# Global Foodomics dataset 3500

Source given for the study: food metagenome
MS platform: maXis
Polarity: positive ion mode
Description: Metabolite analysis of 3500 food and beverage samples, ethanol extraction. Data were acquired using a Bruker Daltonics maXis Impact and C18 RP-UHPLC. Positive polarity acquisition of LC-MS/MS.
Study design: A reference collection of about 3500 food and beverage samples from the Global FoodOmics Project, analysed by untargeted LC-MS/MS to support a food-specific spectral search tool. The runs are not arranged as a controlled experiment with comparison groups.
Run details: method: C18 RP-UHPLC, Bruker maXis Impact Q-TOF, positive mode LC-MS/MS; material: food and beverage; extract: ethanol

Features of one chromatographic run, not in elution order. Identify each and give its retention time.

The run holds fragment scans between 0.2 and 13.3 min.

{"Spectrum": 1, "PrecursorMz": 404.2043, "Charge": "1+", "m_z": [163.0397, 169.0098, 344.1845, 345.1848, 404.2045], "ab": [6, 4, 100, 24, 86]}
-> The ion is C20H31NNaO6+. Estimated probability 0.92. Observed at 4.4 min.
Annotated peaks: 163.0397 C9H7O3+; 169.0098 C5H6NaO5+; 404.2045 C20H31NNaO6+ (precursor)

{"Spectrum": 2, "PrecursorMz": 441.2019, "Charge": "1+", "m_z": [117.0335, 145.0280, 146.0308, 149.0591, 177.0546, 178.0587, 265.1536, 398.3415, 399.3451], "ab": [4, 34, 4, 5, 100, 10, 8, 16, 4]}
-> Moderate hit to Diferuloyl putrescine, C(CCNC(=O)C=Cc1ccc(O)c(OC)c1)CNC(=O)C=Cc1ccc(O)c(OC)c1; C24H28N2O6 as [M+H]+. The formula is firmer than the structure. Observed at 4.6 min.
Annotated peaks: 117.0335 C8H5O+; 145.0280 C9H5O2+; 149.0591 C9H9O2+; 177.0546 C10H9O3+; 265.1536 C14H21N2O3+ (loss of C10H8O3)

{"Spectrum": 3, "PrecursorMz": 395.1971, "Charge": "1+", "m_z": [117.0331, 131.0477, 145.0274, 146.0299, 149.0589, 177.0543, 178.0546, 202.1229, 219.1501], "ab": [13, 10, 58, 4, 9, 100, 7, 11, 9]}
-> C23H27N2O4+; most likely C23H26N2O4 as [M+H]+. No structure assigned. Estimated probability 1.00. Observed at 5.1 min.
Annotated peaks: 117.0331 C8H5O+; 145.0274 C9H5O2+; 149.0589 C9H9O2+; 177.0543 C10H9O3+; 202.1229 C13H16NO+ (loss of C10H11NO3); 219.1501 C13H19N2O+ (loss of C10H8O3)
Structure candidates for C23H26N2O4 [M+H]+, most likely first: COc1cc(C=CC(=O)N(CCCCN)C(=O)C=Cc2ccccc2)ccc1O (in silico), p=0.09; COc1cc(C=CC(O)=NCCCCNC(=O)C=Cc2ccccc2)ccc1O (in silico), p=0.05; not listed, p=0.86

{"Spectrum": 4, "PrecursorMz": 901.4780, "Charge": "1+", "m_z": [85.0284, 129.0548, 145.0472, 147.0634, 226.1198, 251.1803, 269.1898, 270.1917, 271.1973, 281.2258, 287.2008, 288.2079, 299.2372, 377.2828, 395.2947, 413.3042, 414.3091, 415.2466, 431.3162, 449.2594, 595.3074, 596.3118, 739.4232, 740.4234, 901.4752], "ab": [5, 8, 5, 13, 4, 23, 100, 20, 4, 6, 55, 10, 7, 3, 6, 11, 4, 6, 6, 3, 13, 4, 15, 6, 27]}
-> The ion is C45H73O18+. Estimated probability 0.97. Observed at 4.2 min.
Annotated peaks: 85.0284 C4H5O2+; 129.0548 C6H9O3+; 251.1803 C19H23+; 269.1898 C19H25O+; 281.2258 C21H29+; 287.2008 C19H27O2+; 288.2079 C19H28O2+•; 299.2372 C21H31O+; 395.2947 C27H39O2+; 413.3042 C27H41O3+; 415.2466 C25H35O5+; 431.3162 C27H43O4+; 739.4232 C39H63O13+ (loss of C6H10O5); 901.4752 C45H73O18+ (precursor)
Structure candidates, most likely first: CC(CCC1(O)OC2CC3C4CC=C5CC(O)CC(OC6OC(CO)C(O)C(O)C6O)C5(C)C4CCC3(C)C2C1C)COC1OC(CO)C(O)C(O)C1OC1OC(C)C(O)C(O)C1O as [M+H-H2O]+, p=0.15; CC(CCC1(O)OC2CC3C4CC=C5CC(O)CC(OC6OC(CO)C(O)C(O)C6OC6OC(C)C(O)C(O)C6O)C5(C)C4CCC3(C)C2C1C)COC1OC(CO)C(O)C(O)C1O as [M+H-H2O]+, p=0.09; CC(CCC1(O)OC2CC3C4=CC=C5CC(OC6OC(CO)C(O)C(O)C6OC6OC(C)C(O)C(O)C6O)CCC5(C)C4CCC3(C)C2C1C)COC1OC(CO)C(O)C(O)C1O as [M+H]+, p=0.08; CC1CCC2(OC1)OC1CC3C4CC=C5CC(OC6OC(CO)C(O)C(OC7OC(CO)C(O)C(O)C7O)C6OC6OC(C)C(O)C(O)C6O)CC(O)C5(C)C4CCC3(C)C1C2C as [M+H]+, p=0.04; CC(CCC1(O)OC2CC3C4CC=C5CC(OC6OC(CO)C(O)C(O)C6OC6OC(C)C(O)C(O)C6O)CC(O)C5(C)C4CCC3(C)C2C1C)COC1OC(CO)C(O)C(O)C1O as [M+H-H2O]+ (in silico), p=0.03; not listed, p=0.61

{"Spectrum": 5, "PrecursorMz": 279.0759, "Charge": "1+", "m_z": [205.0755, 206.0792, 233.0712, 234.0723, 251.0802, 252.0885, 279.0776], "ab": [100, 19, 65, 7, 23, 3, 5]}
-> C16H11N2O3+; most likely C16H10N2O3 as [M+H]+. No structure assigned. Estimated probability 0.99. Observed at 5.1 min.
Annotated peaks: 205.0755 C14H9N2+ (loss of C2H2O3); 233.0712 C15H9N2O+ (loss of CH2O2); 251.0802 C15H11N2O2+ (loss of CO); 279.0776 C16H11N2O3+ (precursor)
Structure candidates for C16H10N2O3 [M+H]+, most likely first: 1-(furan-3-yl)-9H-pyrido[3,4-b]indole-3-carboxylic acid, O=C(O)c1cc2c([nH]c3ccccc32)c(-c2ccoc2)n1, p=0.17; Dehydroxymethylflazine, O=C(O)c1cc2c([nH]c3ccccc32)c(-c2ccco2)n1, p=0.15; not listed, p=0.68

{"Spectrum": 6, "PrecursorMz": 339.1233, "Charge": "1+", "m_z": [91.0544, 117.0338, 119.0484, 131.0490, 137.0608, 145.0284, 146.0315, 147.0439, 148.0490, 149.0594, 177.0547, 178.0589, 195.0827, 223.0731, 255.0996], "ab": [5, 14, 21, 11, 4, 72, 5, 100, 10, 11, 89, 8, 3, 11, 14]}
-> C20H18O5, seen as [M+H]+. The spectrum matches Demethoxycurcumin, COc1cc(C=CC(=O)CC(=O)C=Cc2ccc(O)cc2)ccc1O (MSI level 2). Observed at 5.0 min.
Annotated peaks: 117.0338 C8H5O+; 119.0484 C8H7O+ (piece *C=Cc1ccc(O)cc1); 131.0490 C9H7O+; 145.0284 C9H5O2+ (loss of C11H14O3); 147.0439 C9H7O2+ coumaroyl acylium; 149.0594 C9H9O2+ (loss of C11H10O3); 177.0547 C10H9O3+ feruloyl acylium

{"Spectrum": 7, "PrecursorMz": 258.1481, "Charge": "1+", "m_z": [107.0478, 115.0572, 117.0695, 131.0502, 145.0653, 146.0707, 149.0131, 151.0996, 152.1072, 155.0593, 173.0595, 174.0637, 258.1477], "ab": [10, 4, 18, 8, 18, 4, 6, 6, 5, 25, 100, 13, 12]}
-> The ion is C16H20NO2+. Estimated probability 1.00. Observed at 5.2 min.
Annotated peaks: 117.0695 C9H9+ (loss of C7H11NO2); 145.0653 C10H9O+ (loss of C6H11NO); 152.1072 C9H14NO+ (loss of C7H6O); 173.0595 C11H9O2+ (loss of C5H11N); 258.1477 C16H20NO2+ (precursor)

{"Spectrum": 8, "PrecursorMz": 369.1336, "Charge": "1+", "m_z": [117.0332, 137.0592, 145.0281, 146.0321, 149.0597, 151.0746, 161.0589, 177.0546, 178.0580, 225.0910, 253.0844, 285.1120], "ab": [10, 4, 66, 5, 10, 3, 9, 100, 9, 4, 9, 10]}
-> C21H20O6, seen as [M+H]+. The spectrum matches curcumin, O(C)c1cc(C=CC(=O)CC(=O)C=Cc2ccc(O)c(OC)c2)ccc1O (MSI level 2). Ambiguous: COc1cc(C=CC(=O)C=C(O)C=Cc2ccc(O)c(OC)c2)ccc1O fits too. Observed at 5.1 min.
Annotated peaks: 117.0332 C8H5O+; 137.0592 C8H9O2+; 145.0281 C9H5O2+; 149.0597 C9H9O2+; 151.0746 C9H11O2+; 161.0589 C10H9O2+; 177.0546 C10H9O3+ (loss of C11H12O3); 225.0910 C15H13O2+ (loss of C6H8O4); 285.1120 C17H17O4+ (loss of C4H4O2)
